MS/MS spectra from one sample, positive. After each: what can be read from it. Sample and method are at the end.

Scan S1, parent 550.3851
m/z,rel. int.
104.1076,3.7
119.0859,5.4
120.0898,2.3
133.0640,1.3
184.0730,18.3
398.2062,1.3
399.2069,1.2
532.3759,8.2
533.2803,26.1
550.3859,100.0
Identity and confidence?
LPC 20:1, C28H56NO7P, [M+H]+; lysophosphatidylcholine by its class-specific fragments. Retention time: 2.7 min.
Fragment ions: 104.1076 C5H14NO+; 119.0859 C9H11+; 133.0640 C9H9O+; 184.0730 C5H15NO4P+; 532.3759 C28H55NO6P+ (loss of H2O); 550.3859 C28H57NO7P+ (precursor)

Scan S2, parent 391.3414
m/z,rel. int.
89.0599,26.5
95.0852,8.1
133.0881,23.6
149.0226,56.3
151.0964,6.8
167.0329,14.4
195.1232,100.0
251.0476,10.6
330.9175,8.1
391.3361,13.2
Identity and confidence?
Likely formula C22H46O5 ([M+H]+, ion C22H47O5+). Likely class: Organooxygen compounds. Retention time: 2.7 min.
Structure candidates for C22H46O5 [M+H]+, most likely first: 2-[2-[2-(2-tetradecoxyethoxy)ethoxy]ethoxy]ethanol, CCCCCCCCCCCCCCOCCOCCOCCOCCO: 38%; CCCCCCCCCCCCC(C)OCCOCCOCCOCCO (in silico): 3%; none of these: 59%
Fragment ions: 95.0852 C7H11+; 151.0964 C6H15O4+; 195.1232 C8H19O5+ (loss of C14H28)

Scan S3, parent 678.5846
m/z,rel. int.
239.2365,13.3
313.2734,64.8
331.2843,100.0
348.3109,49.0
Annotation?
Formula only (level 4): ion C38H80NO8+; adduct uncertain. Retention time: 2.8 min.
Fragment ions: 239.2365 C16H31O+; 313.2734 C19H37O3+; 331.2843 C19H39O4+; 348.3109 C19H42NO4+

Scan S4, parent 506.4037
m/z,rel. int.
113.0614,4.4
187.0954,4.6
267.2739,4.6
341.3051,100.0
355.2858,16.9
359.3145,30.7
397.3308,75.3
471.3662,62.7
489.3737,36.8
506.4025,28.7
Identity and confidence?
Likely formula C27H52O7 ([M+NH4]+, ion C27H56NO7+). Retention time: 3.6 min.
Fragment ions: 341.3051 C21H41O3+ (loss of C6H15NO4); 359.3145 C21H43O4+ (loss of C6H13NO3); 397.3308 C24H45O4+ (loss of C3H11NO3); 471.3662 C27H51O6+ (loss of H2O + NH3); 506.4025 C27H56NO7+ (precursor)

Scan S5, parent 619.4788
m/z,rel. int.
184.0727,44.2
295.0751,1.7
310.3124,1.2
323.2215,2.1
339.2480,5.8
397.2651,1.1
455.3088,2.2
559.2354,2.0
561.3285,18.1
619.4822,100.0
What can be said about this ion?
Fragments are those of a sphingomyelin. Mass fits SM 28:1;O2, C33H67N2O6P, as [M+H]+. Sum composition; the individual chains are not resolved. Retention time: 3.6 min.
Fragment ions: 184.0727 C5H15NO4P+; 619.4822 C33H68N2O6P+ (precursor)

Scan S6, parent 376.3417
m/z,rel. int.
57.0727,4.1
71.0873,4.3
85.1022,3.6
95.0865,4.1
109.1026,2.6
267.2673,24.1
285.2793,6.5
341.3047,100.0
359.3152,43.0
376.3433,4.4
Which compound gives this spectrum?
The ion is C21H46NO4+. Likely class: Glycerolipids. Retention time: 3.7 min.
Fragment ions: 95.0865 C7H11+; 267.2673 C18H35O+ (loss of C3H11NO3); 285.2793 C18H37O2+ (loss of C3H9NO2); 341.3047 C21H41O3+ (loss of H2O + NH3); 359.3152 C21H43O4+ (loss of NH3); 376.3433 C21H46NO4+ (precursor)

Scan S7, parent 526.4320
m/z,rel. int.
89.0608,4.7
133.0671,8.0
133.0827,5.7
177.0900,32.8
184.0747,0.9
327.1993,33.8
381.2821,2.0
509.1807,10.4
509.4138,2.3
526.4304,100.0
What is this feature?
Unassigned. Retention time: 4.3 min.

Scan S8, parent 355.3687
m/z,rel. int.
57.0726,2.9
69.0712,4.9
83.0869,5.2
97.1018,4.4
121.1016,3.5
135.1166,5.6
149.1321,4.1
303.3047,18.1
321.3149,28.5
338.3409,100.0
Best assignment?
Tentative composition C22H47N2O+. Retention time: 4.6 min.
Fragment ions: 97.1018 C7H13+; 135.1166 C10H15+; 149.1321 C11H17+; 338.3409 C22H44NO+ (loss of NH3)

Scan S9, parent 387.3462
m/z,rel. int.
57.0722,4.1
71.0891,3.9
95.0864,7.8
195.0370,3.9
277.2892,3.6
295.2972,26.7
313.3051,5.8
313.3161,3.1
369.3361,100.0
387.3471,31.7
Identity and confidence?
The ion is C23H47O4+. Another ion of the same compound would help confirm this. Retention time: 4.7 min.
Fragment ions: 95.0864 C7H11+; 369.3361 C23H45O3+ (loss of H2O); 387.3471 C23H47O4+ (precursor)

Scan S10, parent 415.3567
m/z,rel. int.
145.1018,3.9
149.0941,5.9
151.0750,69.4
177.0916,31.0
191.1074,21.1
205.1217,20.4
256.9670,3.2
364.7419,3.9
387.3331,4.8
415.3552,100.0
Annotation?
The ion is C28H47O2+. Retention time: 5.2 min.
Structure candidates for C28H46O2 [M+H]+, most likely first: CC(C)=CCCC(C)CCCC(C)CCCC1(C)CCc2cc(O)c(C)c(C)c2O1: 15%; CC(C)=CCCC(C)CCCC(C)CCCC1(C)CCc2c(C)c(O)cc(C)c2O1: 7%; none of these: 78%
Fragment ions: 145.1018 C11H13+; 151.0750 C9H11O2+; 177.0916 C11H13O2+; 191.1074 C12H15O2+; 205.1217 C13H17O2+; 415.3552 C28H47O2+ (precursor)

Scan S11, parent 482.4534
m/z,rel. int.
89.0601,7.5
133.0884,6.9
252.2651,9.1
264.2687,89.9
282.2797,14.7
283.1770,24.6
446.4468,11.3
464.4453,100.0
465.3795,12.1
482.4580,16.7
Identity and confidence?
Fragments are those of a ceramide. Mass fits Cer 18:1;O2/12:0, C30H59NO3, as [M+H]+. Double-bond positions are not determined. Retention time: 5.6 min.
Fragment ions: 264.2687 C18H34N+; 282.2797 C18H36NO+; 464.4453 C30H58NO2+ (loss of H2O); 482.4580 C30H60NO3+ (precursor)

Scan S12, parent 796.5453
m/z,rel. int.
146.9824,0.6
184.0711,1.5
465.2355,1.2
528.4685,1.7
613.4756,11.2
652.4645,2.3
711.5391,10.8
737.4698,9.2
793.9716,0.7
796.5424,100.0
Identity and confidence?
Lipid PC 34:2;O (C42H80NO9P, [M+Na]+); chains and positions are not fixed. Retention time: 5.6 min.
Fragment ions: 146.9824 C2H5NaO4P+; 465.2355 C23H39NaO6P+; 737.4698 C39H71NaO9P+ (loss of C3H9N); 796.5424 C42H80NNaO9P+ (precursor)

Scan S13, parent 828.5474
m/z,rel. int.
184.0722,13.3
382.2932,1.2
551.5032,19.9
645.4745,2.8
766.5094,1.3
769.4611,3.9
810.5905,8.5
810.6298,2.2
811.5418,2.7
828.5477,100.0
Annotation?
phosphatidylcholine; PC 40:9; C48H78NO8P; [M+H]+. Retention time: 5.6 min.
Fragment ions: 184.0722 C9H12O4+•; 551.5032 C35H67O4+; 828.5477 C48H79NO8P+ (precursor)

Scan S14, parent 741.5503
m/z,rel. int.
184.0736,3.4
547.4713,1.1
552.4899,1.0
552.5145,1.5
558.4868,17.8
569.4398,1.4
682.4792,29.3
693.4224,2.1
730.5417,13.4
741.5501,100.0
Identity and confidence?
Likely formula C39H79N2O7P ([M+Na]+, ion C39H79N2NaO7P+). Likely class: Sphingolipids. Retention time: 5.7 min.
Fragment ions: 682.4792 C36H70NNaO7P+ (loss of C3H9N); 741.5501 C39H79N2NaO7P+ (precursor)

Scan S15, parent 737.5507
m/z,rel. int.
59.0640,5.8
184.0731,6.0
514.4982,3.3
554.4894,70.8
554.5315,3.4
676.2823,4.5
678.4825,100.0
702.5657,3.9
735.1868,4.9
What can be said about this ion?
Likely formula C40H79N2O6P ([M+Na]+, ion C40H79N2NaO6P+). Retention time: 5.8 min.
Fragment ions: 554.4894 C35H65NNaO2+ (loss of C5H14NO4P); 678.4825 C37H70NNaO6P+ (loss of C3H9N)

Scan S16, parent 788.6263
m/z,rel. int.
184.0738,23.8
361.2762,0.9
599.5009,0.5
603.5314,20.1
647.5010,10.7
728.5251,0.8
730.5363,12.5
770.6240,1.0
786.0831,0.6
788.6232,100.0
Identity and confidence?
Unknown. Retention time: 6.0 min.

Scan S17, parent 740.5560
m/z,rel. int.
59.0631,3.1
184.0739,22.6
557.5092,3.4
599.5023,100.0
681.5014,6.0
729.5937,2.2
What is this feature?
The ion is C42H79NO7P+. Retention time: 6.1 min.
Fragment ions: 184.0739 C5H15NO4P+; 599.5023 C39H67O4+ (loss of C3H12NO3P)

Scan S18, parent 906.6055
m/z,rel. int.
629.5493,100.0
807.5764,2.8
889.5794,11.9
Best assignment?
[M+NH4]+ of PI 38:3, C47H85O13P (rule-based lipid annotation). Only the total of carbons and double bonds is known. Retention time: 6.2 min.
Fragment ions: 629.5493 C41H73O4+; 889.5794 C47H86O13P+ (loss of NH3)

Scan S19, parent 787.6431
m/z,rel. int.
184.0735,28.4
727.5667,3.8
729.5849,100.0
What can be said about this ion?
No confident match or formula. Retention time: 6.2 min.

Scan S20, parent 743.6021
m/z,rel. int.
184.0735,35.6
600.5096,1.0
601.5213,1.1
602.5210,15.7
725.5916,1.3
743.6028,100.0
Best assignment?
[M+H]+ of SM 37:2;O2, C42H83N2O6P (rule-based lipid annotation). Only the total of carbons and double bonds is known. Retention time: 6.5 min.
Fragment ions: 184.0735 C5H15NO4P+; 743.6028 C42H84N2O6P+ (precursor)

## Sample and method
Organism: Homo sapiens
Method: positive mode QTOF
Clinical group: bipolar disorder (type I)
Material: fasted plasma
Study: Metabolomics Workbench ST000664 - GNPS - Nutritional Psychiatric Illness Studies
